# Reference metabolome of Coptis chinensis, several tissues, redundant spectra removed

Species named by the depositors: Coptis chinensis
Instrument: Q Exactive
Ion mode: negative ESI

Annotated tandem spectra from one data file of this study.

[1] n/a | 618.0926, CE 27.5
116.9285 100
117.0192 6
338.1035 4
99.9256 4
Not annotated.

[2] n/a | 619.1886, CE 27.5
619.1885 100 C26H35O17- (precursor)
197.0457 74 C9H9O5-
179.0350 66 C9H7O4-
72.9930 60 C2HO3-
135.0452 23 C8H7O2-
123.0450 16 C7H7O2-
59.0138 3 C2H3O2-
293.1242 3 C12H21O8-
151.0394 2
Ion formula probably C26H35O17-. (p = 0.58)

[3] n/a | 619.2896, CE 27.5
619.2886 100 C29H48O12P- (precursor)
152.9959 80 C3H6O5P-
78.9590 75 O3P-
303.2329 33 C20H31O2-
241.0120 22 C6H10O8P-
187.0975 12 C9H15O4-
223.0002 10
125.0963 9 C8H13O-
96.9690 7 H2O4P-
315.0462 7
295.2260 6
277.2145 3
[M-H]- of LPI 20:4, C29H49O12P (rule-based lipid annotation).

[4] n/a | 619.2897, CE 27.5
619.2881 100 C29H48O12P- (precursor)
152.9959 63 C3H6O5P-
78.9590 46 O3P-
241.0117 22 C6H10O8P-
303.2336 22 C20H31O2-
96.9694 8 H2O4P-
187.0964 7
223.0003 6
125.0967 5 C8H13O-
59.0137 2
259.2419 2
315.0472 2
171.1019 2
277.2166 2
Fragments are those of a lysophosphatidylinositol. Mass fits LPI 20:4, C29H49O12P, as [M-H]-. Double-bond position and branching are not determined.

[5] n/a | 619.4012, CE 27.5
619.4014 100 C39H55O6- (precursor)
161.0244 13 C9H5O3-
134.0370 1
178.0274 1
C39H55O6-; most likely C39H56O6 as [M-H]-. No structure assigned. (p = 0.92).
Candidates for C39H56O6 [M-H]-, with the chance of each: CC1(C)CCC2(CO)CCC3(C)C(=CCC4C5(C)CCC(O)C(C)(COC(=O)C=Cc6ccc(O)c(O)c6)C5CCC43C)C2C1 0.30 | CC1(C)CCC2(CO)CCC3(C)C(=CCC4C5(C)CCC(OC(=O)C=Cc6ccc(O)c(O)c6)C(C)(CO)C5CCC43C)C2C1 0.10 | C=C(C)C1CCC2(CO)CCC3(C)C(CCC4C5(C)CCC(OC(=O)C=Cc6ccc(O)c(O)c6)C(C)(CO)C5CCC43C)C12 0.06 | CC1(C)CCC2(CO)CCC3(C)C(=CCC4C5(C)CCC(COC(=O)C=Cc6ccc(O)c(O)c6)C(C)(O)C5CCC43C)C2C1 0.05 | CC1CCC2(CO)CCC3(C)C(=CCC4C5(C)CCC(OC(=O)C=Cc6ccc(O)c(O)c6)C(C)(CO)C5CCC43C)C2C1C 0.05 | not listed 0.44

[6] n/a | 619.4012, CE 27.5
619.4015 100 C39H55O6- (precursor)
161.0244 14 C9H5O3-
134.0374 2 C8H6O2-•
179.0347 2 C9H7O4-
78.9588 1
133.0294 1 C8H5O2-
135.0458 1
433.3393 1
C39H55O6-; most likely C39H56O6 as [M-H]-. No structure assigned. (p = 0.96)

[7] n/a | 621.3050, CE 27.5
621.3037 100 C29H50O12P- (precursor)
152.9958 67 C3H6O5P-
305.2487 60 C20H33O2-
78.9589 28 O3P-
241.0119 22 C6H10O8P-
223.0009 9 C6H8O7P-
96.9694 7 H2O4P-
315.0485 4 C9H16O10P-
259.0226 2
305.2840 2
LPI 20:3, C29H51O12P, [M-H]-; lysophosphatidylinositol by its class-specific fragments. The chain is known only by its carbons and double bonds.

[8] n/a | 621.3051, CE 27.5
621.3054 100 C29H50O12P- (precursor)
305.2490 73 C20H33O2-
152.9958 54 C3H6O5P-
241.0123 40 C6H10O8P-
78.9590 34 O3P-
96.9694 8 H2O4P-
315.0485 5 C9H16O10P-
Lipid: LPI 20:3 (C29H51O12P, [M-H]-). Double-bond position and branching are not determined.

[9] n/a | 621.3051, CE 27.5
621.3052 100 C29H50O12P- (precursor)
305.2487 60 C20H33O2-
152.9959 52 C3H6O5P-
241.0120 30 C6H10O8P-
78.9590 24 O3P-
96.9696 6 H2O4P-
315.0496 5 C9H16O10P-
LPI 20:3, C29H51O12P, [M-H]-; lysophosphatidylinositol by its class-specific fragments. The chain is known only by its carbons and double bonds.

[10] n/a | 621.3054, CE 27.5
621.3024 100 C29H50O12P- (precursor)
152.9958 75 C3H6O5P-
305.2489 59 C20H33O2-
78.9590 34 O3P-
241.0121 21 C6H10O8P-
223.0009 8 C6H8O7P-
96.9694 5 H2O4P-
315.0480 4 C9H16O10P-
Level 3: LPI 20:3 | C29H51O12P | [M-H]-.

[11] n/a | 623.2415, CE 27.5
623.2418 100 C36H35N2O8- (precursor)
296.1060 28 C18H16O4-•
460.1768 26 C27H26NO6- (C9H9NO2 lost)
430.1308 23 C25H20NO6- (C11H15NO2 lost)
297.1133 19 C18H17O4-
282.0903 18 C17H14O4-•
445.1532 17 C26H23NO6-•
310.1217 8 C19H18O4-•
267.0664 8 C16H11O4-
501.1670 7 C28H25N2O7- (C8H10O lost)
338.1051 6 C19H16NO5-
283.0977 6 C17H15O4-
326.1041 5 C18H16NO5-
223.1343 5 C13H19O3-
152.9959 3
444.1460 2 C26H22NO6- (C10H13NO2 lost)
78.9591 2
281.0822 2 C17H13O4-
295.0982 2 C18H15O4-
352.1189 2 C20H18NO5-
225.0141 2
307.7291 2
293.0457 1 C17H9O5-
302.3103 1
137.0975 1 C9H13O-
204.0648 1
477.2057 1 C32H29O4- (C4H6N2O4 lost)
530.4551 1
374.3686 1
96.9599 1
151.0385 1
60.0690 1
69.9961 1
82.8856 1
C36H35N2O8-; most likely C36H36N2O8 as [M-H]-. No structure assigned. (p = 0.95)

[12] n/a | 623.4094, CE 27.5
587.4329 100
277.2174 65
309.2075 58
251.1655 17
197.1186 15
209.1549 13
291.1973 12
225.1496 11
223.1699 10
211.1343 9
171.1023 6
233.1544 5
Not annotated.

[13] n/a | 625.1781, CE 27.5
137.0244 100 C7H5O3-
299.0773 29 C13H15O8-
93.0345 21 C6H5O-
C28H33O16-; most likely C28H34O16 as [M-H]-. No structure assigned. (p = 0.90)

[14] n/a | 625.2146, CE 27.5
625.2136 100 C29H37O15- (precursor)
59.0138 35 C2H3O2-
175.0399 32 C10H7O3-
439.1623 24 C21H27O10- (C8H10O5 lost)
259.0976 22 C15H15O4-
71.0137 20 C3H3O2-
101.0242 17 C4H5O3-
89.0244 15 C3H5O3-
193.0504 12 C10H9O4-
115.0400 9 C5H7O3-
113.0241 9 C5H5O3-
119.0348 7 C4H7O4-
160.0166 6
136.0164 6 C7H4O3-•
133.0294 5 C8H5O2-
527.1743 3
192.0428 3
134.0369 3
537.1962 3 C26H33O12- (C3H4O3 lost)
177.0192 3 C9H5O4-
244.0738 3
291.0858 2
72.9930 2 C2HO3-
148.0533 2
153.0557 2 C8H9O3-
463.2534 2
197.0463 2 C9H9O5-
151.0397 2 C8H7O3-
87.0086 2 C3H3O3-
200.0841 2
75.0085 2 C2H3O3-
85.0295 2 C4H5O2-
73.0293 1 C3H5O2-
205.0500 1 C11H9O4-
61.9882 1
The ion is C29H37O15-. (p = 0.98)

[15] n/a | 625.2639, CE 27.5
625.2618 100 C27H46O14P- (precursor)
152.9957 46 C3H6O5P-
241.0120 35 C6H10O8P-
78.9590 24 O3P-
291.1970 19 C18H27O3-
309.2079 8 C18H29O4-
209.1190 7 C12H17O3-
165.1275 5
315.0747 4
119.0832 4
154.0126 4
208.9859 3 C5H6O7P-
C27H46O14P-; most likely C27H47O14P as [M-H]-. No structure assigned. (p = 0.94)

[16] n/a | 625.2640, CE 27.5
625.2629 100 C27H46O14P- (precursor)
152.9958 43 C3H6O5P-
78.9589 24 O3P-
241.0116 21 C6H10O8P-
291.1968 20 C18H27O3-
171.1028 14 C9H15O3-
309.2070 13 C18H29O4-
137.0976 13 C9H13O-
155.1078 11 C9H15O2-
223.0012 7 C6H8O7P-
209.1182 6 C12H17O3-
96.9694 6 H2O4P-
83.0500 5 C5H7O-
193.1236 5 C12H17O2-
211.1333 2 C12H19O3-
549.2284 2
171.0057 2 C3H8O6P-
315.0496 2 C9H16O10P-
247.2068 1
504.7626 1
68.9024 1
C27H46O14P-; most likely C27H47O14P as [M-H]-. No structure assigned. (p = 0.93)

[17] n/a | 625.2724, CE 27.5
625.2717 100 C27H45O16- (precursor)
101.0244 25 C4H5O3-
71.0138 23 C3H3O2-
197.0456 19 C9H9O5-
113.0244 16 C5H5O3-
161.0454 13 C6H9O5-
89.0244 12 C3H5O3-
59.0139 11 C2H3O2-
73.0295 10 C3H5O2-
85.0294 9 C4H5O2-
331.1776 9 C16H27O7-
179.0352 9 C9H7O4-
72.9930 8 C2HO3-
99.0089 5 C4H3O3-
123.0449 4 C7H7O2-
83.0138 3 C4H3O2-
125.0242 3 C6H5O3-
159.0298 3 C6H7O5-
119.0344 3 C4H7O4-
153.0191 2 C7H5O4-
97.0293 1 C5H5O2-
115.0396 1 C5H7O3-
135.0448 1 C8H7O2-
493.2324 1
87.0086 1 C3H3O3-
95.0139 1 C5H3O2-
143.0348 1 C6H7O4-
154.0268 1
111.0089 1
233.0654 1
C27H45O16-; most likely C27H46O16 as [M-H]-. No structure assigned. (p = 0.94)

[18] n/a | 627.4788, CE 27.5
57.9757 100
Unknown.
